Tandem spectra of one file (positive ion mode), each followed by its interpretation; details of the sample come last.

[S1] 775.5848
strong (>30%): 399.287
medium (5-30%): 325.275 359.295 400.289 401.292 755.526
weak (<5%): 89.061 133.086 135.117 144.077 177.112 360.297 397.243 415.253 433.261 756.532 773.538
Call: Ion formula C48H80NaO6+; adduct and structure open. Likely class: Steroids and steroid derivatives. RT = 5.3 min

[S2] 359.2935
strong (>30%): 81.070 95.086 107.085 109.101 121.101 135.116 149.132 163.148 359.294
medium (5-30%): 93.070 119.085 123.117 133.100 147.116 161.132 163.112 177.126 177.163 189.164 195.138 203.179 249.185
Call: Ion formula C24H39O2+; adduct and structure open. RT = 5.1 min

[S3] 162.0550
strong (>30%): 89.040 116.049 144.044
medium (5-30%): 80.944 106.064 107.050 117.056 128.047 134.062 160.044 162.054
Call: Ion formula C9H8NO2+; adduct and structure open. Possibly formed in the source. RT = 1.9 min

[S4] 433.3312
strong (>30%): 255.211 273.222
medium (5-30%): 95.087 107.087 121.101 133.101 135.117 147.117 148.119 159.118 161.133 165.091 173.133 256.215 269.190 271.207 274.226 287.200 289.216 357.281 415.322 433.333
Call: Ion formula C27H45O4+; adduct and structure open. RT = 5.3 min

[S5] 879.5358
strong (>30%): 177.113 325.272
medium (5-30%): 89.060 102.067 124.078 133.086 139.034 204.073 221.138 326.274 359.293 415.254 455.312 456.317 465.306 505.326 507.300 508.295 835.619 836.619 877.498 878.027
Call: Unassigned. RT = 5.2 min

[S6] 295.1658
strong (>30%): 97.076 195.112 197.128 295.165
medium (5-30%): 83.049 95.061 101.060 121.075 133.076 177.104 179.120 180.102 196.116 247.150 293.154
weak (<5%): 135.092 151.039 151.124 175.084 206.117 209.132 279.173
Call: Ion formula C15H23N2O4+; adduct and structure open. RT = 2.3 min

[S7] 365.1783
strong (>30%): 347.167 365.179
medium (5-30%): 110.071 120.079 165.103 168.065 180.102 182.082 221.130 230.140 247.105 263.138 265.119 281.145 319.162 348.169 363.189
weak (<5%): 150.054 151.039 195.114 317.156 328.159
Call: No annotation. RT = 2.3 min

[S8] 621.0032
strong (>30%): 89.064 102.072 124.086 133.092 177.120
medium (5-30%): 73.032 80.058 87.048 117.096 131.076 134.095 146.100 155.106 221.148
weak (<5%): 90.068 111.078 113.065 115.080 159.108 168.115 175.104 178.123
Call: Not annotated. RT = 3.2 min

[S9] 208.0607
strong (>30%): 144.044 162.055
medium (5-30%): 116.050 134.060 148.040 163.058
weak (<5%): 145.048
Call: Ion C10H10NO4+, likely [M+H]+ of C10H9NO4; structure open. RT = 1.9 min.
Possible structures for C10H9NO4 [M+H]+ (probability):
  2-(7-hydroxy-2-oxo-1,3-dihydroindol-3-yl)acetic acid, O=C(O)CC1C(=O)Nc2c(O)cccc21: 14%
  2-(6-hydroxy-2-oxo-1,3-dihydroindol-3-yl)acetic acid, O=C(O)CC1C(=O)Nc2cc(O)ccc21: 5%
  2-(5-hydroxy-2-oxo-1,3-dihydroindol-3-yl)acetic acid, O=C(O)CC1C(=O)Nc2ccc(O)cc21 (in silico): 3%
  none of these: 78%

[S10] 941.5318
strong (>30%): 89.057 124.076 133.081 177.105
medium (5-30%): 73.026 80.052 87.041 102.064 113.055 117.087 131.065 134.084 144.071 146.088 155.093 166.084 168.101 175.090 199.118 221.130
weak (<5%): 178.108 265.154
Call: Not annotated. RT = 3.3 min

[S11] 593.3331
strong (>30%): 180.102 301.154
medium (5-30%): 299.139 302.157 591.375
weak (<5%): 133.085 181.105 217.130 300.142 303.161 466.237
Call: Ion C33H45N4O6+, likely [M+H]+ of C33H44N4O6; structure open. RT = 4.9 min.
Possible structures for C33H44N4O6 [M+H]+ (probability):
  Urobilinogen, CCC1=C(C)C(Cc2[nH]c(Cc3[nH]c(CC4NC(=O)C(C)=C4CC)c(C)c3CCC(=O)O)c(CCC(=O)O)c2C)NC1=O: 45%
  none of these: 55%

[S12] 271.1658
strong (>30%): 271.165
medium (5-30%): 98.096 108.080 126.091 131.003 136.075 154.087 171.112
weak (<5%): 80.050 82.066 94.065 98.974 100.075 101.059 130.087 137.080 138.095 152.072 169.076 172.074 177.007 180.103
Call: Ion C13H23N2O4+, likely [M+H]+ of C13H22N2O4; structure open. RT = 2.2 min.
Possible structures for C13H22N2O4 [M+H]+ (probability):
  O=C(O)CCCCN=CCC=NCCCCC(=O)O (in silico): 10%
  none of these: 90%

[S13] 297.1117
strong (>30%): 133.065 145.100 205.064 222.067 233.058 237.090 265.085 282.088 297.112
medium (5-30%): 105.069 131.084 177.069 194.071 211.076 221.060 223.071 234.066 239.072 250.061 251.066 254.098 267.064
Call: Ion formula C18H17O4+; adduct and structure open. RT = 3.8 min

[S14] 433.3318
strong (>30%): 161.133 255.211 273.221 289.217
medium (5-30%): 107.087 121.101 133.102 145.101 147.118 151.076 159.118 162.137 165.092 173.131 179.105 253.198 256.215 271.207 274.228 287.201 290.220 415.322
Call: Ion formula C27H45O4+; adduct and structure open. RT = 5.3 min

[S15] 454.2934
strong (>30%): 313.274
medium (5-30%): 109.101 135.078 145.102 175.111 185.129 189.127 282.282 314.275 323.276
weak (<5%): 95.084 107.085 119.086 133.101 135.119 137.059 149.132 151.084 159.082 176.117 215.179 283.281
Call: [M+H]+ of LPE 16:0, C21H44NO7P (rule-based lipid annotation). RT = 4.8 min

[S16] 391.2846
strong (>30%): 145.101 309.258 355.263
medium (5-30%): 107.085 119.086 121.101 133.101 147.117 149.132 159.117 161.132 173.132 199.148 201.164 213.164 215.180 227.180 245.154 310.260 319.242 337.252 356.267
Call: Level 2: 12-Ketolithocholic acid | C24H38O4 | [M+H]+ | C1CC2(C)C(CCC3C2CC(=O)C2(C)C(C(C)CCC(=O)O)CCC32)CC1O. RT = 4.0 min

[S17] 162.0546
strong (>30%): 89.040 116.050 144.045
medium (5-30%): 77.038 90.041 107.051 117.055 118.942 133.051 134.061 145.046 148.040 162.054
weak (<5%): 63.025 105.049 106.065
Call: Ion formula C9H8NO2+; adduct and structure open. RT = 1.9 min

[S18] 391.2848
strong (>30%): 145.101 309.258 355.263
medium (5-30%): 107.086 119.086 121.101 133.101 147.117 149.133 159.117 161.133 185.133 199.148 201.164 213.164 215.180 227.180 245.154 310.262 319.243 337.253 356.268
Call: Putatively 12-Ketolithocholic acid (C24H38O4, [M+H]+): CC(CCC(=O)O)C1CCC2C3CCC4CC(O)CCC4(C)C3CC(=O)C12C. RT = 3.9 min

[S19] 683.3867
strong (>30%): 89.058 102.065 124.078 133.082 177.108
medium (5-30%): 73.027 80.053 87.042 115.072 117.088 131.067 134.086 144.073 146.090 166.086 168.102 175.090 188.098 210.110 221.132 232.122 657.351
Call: No annotation. RT = 3.5 min

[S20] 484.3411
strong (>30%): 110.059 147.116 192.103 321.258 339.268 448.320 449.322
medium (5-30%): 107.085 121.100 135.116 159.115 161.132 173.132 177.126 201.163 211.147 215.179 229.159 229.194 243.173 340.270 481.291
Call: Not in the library, but it fragments like Phe-DCA (CC(CCC(=O)NC(Cc1ccccc1)C(=O)O)C1CCC2C3CCC4CC(O)CCC4(C)C3CC(O)C12C) offset by -56.0262 = -C3H4O. 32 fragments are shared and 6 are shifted. That gives C30H45NO4 ([M+H]+). Treat the relationship as a lead only. RT = 5.0 min

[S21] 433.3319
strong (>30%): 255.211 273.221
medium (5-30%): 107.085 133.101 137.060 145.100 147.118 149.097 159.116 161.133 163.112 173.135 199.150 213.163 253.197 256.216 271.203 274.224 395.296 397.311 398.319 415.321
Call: Ion C27H45O4+, likely [M+H]+ of C27H44O4; structure open. RT = 5.0 min

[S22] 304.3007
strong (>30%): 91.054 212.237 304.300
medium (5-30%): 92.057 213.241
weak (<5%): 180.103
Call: [M]+ of C21H38N: Benzododecinium, CCCCCCCCCCCC[N+](C)(C)Cc1ccccc1, or an isomer much like it. RT = 4.8 min.
Possible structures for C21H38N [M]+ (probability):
  Benzododecinium, CCCCCCCCCCCC[N+](C)(C)Cc1ccccc1: 96%
  none of these: 4%

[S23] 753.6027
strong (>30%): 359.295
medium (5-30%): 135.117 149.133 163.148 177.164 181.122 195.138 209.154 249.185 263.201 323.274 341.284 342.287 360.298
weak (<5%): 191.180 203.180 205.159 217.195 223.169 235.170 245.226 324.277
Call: Ion formula C48H81O6+; adduct and structure open. RT = 5.3 min

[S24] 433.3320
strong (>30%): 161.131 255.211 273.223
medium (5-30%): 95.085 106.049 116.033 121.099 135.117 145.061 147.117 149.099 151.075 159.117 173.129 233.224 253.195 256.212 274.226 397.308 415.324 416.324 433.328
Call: Ion C27H45O4+, likely [M+H]+ of C27H44O4; structure open. RT = 4.9 min

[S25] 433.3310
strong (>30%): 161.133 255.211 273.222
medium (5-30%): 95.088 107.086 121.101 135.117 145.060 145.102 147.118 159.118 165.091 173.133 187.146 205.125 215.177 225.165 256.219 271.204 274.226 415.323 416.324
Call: Ion C27H45O4+, likely [M+H]+ of C27H44O4; structure open. RT = 4.9 min
